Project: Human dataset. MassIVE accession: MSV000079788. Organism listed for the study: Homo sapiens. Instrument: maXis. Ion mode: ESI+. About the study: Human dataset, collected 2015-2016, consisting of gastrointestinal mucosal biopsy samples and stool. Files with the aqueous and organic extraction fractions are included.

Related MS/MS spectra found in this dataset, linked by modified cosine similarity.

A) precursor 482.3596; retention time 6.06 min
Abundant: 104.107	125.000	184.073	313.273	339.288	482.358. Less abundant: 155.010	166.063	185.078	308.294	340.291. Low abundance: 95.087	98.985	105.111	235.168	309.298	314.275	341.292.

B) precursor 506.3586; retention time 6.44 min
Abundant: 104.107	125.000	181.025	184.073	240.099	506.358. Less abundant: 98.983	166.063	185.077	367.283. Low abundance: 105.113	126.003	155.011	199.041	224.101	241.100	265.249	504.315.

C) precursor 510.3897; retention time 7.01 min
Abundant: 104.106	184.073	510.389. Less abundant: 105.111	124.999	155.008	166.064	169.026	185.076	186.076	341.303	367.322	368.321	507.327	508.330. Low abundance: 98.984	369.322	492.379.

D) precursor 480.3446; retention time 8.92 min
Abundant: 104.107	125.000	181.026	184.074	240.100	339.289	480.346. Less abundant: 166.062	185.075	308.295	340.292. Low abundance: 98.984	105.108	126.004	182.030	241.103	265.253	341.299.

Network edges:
A to C: +28.030, +C2H4
D to A: +2.015, +H2
D to B: +26.014, +C2H2

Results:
C: Tentative: LPC O-18:0 (C26H56NO6P, [M+H]+). The spectrum gives chain length, not branching or attachment site. Class: ether lysophosphatidylcholine.
A: Fragments: 184.073 C5H15NO4P+, 166.063 C5H13NO3P+, 125.000 C2H6O4P+, 104.107 C5H14NO+, 98.985 H4O4P+. C24H52NO6P, [M+H]+: LPC O-16:0 or an isomer (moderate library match). Compound class: ether lysophosphatidylcholine.
D: Composition C24H51NO6P+; not identified further. Likely class: Glycerophospholipids.
B: [M+H]+ of LPC O-18:2, C26H52NO6P. (p = 0.92)
